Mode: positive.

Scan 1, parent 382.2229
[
173.1328: 22 (C13H17+)
187.1483: 67 (C14H19+)
225.1643: 27 (C17H21+)
227.1797: 23 (C17H23+)
243.1745: 100 (C17H23O+)
275.2007: 27 (C18H27O2+)
287.1638: 33 (C18H23O3+ (loss of C2H9NO3))
315.1591: 31 (C19H23O4+ (loss of CH9NO2))
333.1695: 63 (C19H25O5+ (loss of CH7NO))
365.1967: 22 (C20H29O6+ (loss of NH3))
]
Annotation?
Ion C20H32NO6+, likely [M+NH4]+ of C20H28O6; structure open. Elutes at 9.2 min.

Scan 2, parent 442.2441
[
255.1391: 52
273.1487: 53
287.1640: 49
315.1588: 73 (C19H23O4+)
333.1694: 61 (C19H25O5+)
343.1534: 51 (C20H23O5+ (loss of C2H13NO3))
347.1859: 68 (C20H27O5+ (loss of C2H9NO3))
361.1655: 47 (C20H25O6+ (loss of C2H11NO2))
375.1805: 81 (C21H27O6+ (loss of CH9NO2))
393.1916: 100 (C21H29O7+ (loss of CH7NO))
]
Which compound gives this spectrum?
Ion C22H36NO8+, likely [M+NH4]+ of C22H32O8; structure open. Elutes at 9.2 min.

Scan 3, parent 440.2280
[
285.1484: 43
303.1586: 43 (C18H23O4+)
313.1429: 58 (C19H21O4+)
331.1540: 53 (C19H23O5+)
335.1847: 40 (C19H27O5+)
345.1697: 67 (C20H25O5+ (loss of C2H9NO3))
373.1637: 57 (C21H25O6+ (loss of CH9NO2))
391.1741: 100 (C21H27O7+ (loss of CH7NO))
405.1861: 44
423.1996: 73 (C22H31O8+ (loss of NH3))
]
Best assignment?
Ion C22H34NO8+, likely [M+NH4]+ of C22H30O8; structure open. Elutes at 9.2 min.

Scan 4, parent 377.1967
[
257.1530: 49 (C17H21O2+)
267.1380: 34 (C18H19O2+)
281.1535: 38 (C19H21O2+ (loss of C2H8O4))
285.1484: 52 (C18H21O3+ (loss of C3H8O3))
299.1640: 68 (C19H23O3+ (loss of C2H6O3))
317.1755: 38 (C19H25O4+ (loss of C2H4O2))
327.1592: 59 (C20H23O4+ (loss of CH6O2))
345.1708: 58 (C20H25O5+ (loss of CH4O))
359.1843: 42 (C21H27O5+ (loss of H2O))
377.1956: 100 (precursor)
]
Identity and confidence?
Composition C21H29O6+; not identified further. Elutes at 9.2 min.

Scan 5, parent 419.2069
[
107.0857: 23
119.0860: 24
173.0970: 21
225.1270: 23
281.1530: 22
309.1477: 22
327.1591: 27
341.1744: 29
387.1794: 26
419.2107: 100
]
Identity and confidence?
No annotation. Elutes at 9.2 min.

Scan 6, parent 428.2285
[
181.1227: 46 (C11H17O2+)
259.1329: 50
273.1491: 60
301.1431: 72 (C18H21O4+)
319.1547: 62 (C18H23O5+)
333.1694: 74 (C19H25O5+ (loss of C2H9NO3))
347.1495: 47 (C19H23O6+ (loss of C2H11NO2))
361.1644: 65 (C20H25O6+ (loss of CH9NO2))
379.1752: 100 (C20H27O7+ (loss of CH7NO))
393.1875: 54
]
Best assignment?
Ion C21H34NO8+, likely [M+NH4]+ of C21H30O8; structure open. Elutes at 9.2 min.

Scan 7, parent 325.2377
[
135.0806: 8 (C9H11O+)
147.1170: 9 (C11H15+)
159.1170: 11 (C12H15+)
177.1275: 7 (C12H17O+)
229.1954: 12 (C17H25+ (loss of C2H8O4))
239.1797: 8 (C18H23+ (loss of CH10O4))
247.2058: 11
257.1902: 17 (C18H25O+ (loss of CH8O3))
275.2006: 100 (C18H27O2+ (loss of CH6O2))
293.2108: 9 (C18H29O3+ (loss of CH4O))
]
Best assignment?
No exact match. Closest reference: FA 18:2;O3 ([M+H-H2O]+ 311.2217), shifted by +14.0157 (+CH2). (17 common, 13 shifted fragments) That gives C19H33O4+. The formula is firmer than the structure. Elutes at 9.3 min.

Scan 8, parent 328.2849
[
81.0701: 16 (C6H9+)
95.0856: 12 (C7H11+)
126.0914: 32 (C7H12NO+)
140.1071: 11 (C8H14NO+)
158.1178: 75 (C8H16NO2+)
170.1904: 25 (C11H24N+)
278.2465: 12 (C18H32NO+ (loss of CH6O2))
296.2576: 21 (C18H34NO2+ (loss of CH4O))
310.2737: 28 (C19H36NO2+ (loss of H2O))
328.2847: 100 (precursor)
]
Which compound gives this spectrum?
Composition C19H38NO3+; not identified further. Elutes at 9.3 min.

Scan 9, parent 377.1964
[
239.1433: 49 (C17H19O+)
257.1538: 73 (C17H21O2+)
271.1690: 49 (C18H23O2+)
285.1483: 81 (C18H21O3+ (loss of C3H8O3))
299.1635: 70 (C19H23O3+ (loss of C2H6O3))
317.1747: 63 (C19H25O4+ (loss of C2H4O2))
327.1590: 62 (C20H23O4+ (loss of CH6O2))
345.1699: 66 (C20H25O5+ (loss of CH4O))
359.1848: 59 (C21H27O5+ (loss of H2O))
377.1971: 100 (precursor)
]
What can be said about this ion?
Ion C21H29O6+, likely [M+H]+ of C21H28O6; structure open. Likely class: Prenol lipids. Elutes at 9.3 min.

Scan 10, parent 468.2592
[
109.0648: 56 (C7H9O+)
299.1636: 55
313.1797: 63
327.1583: 63
341.1747: 100 (C21H25O4+)
369.1694: 61 (C22H25O5+ (loss of C2H13NO3))
373.2019: 72 (C22H29O5+ (loss of C2H9NO3))
401.1976: 91 (C23H29O6+ (loss of CH9NO2))
419.2126: 98
433.2248: 79
]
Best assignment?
Ion C24H38NO8+, likely [M+NH4]+ of C24H34O8; structure open. Elutes at 9.3 min.

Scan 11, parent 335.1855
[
157.1013: 46 (C12H13+)
187.1119: 52 (C13H15O+)
201.1272: 47 (C14H17O+)
215.1431: 49 (C15H19O+)
243.1387: 64 (C16H19O2+ (loss of C3H8O3))
257.1536: 88 (C17H21O2+ (loss of C2H6O3))
275.1639: 97 (C17H23O3+ (loss of C2H4O2))
303.1586: 98 (C18H23O4+ (loss of CH4O))
317.1745: 58 (C19H25O4+ (loss of H2O))
335.1853: 100 (precursor)
]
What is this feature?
Composition C19H27O5+; not identified further. Elutes at 9.3 min.

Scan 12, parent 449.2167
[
107.0855: 22 (C8H11+)
133.1012: 18 (C10H13+)
237.1283: 21 (C17H17O+)
251.1440: 18 (C18H19O+)
297.1490: 18 (C19H21O3+)
311.1638: 18 (C20H23O3+)
339.1592: 24 (C21H23O4+)
357.1666: 19
417.1902: 25 (C23H29O7+ (loss of CH4O))
449.2196: 100 (precursor)
]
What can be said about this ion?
Composition C24H33O8+; not identified further. Elutes at 9.4 min.

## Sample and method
Source given for the study: environmental samples
Mass spectrometer: Q Exactive
Method: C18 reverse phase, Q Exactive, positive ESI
Extract: solid phase extraction (PPL), methanol
Material: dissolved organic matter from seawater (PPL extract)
Title: Lab ETNP 2017 and 2018
Repository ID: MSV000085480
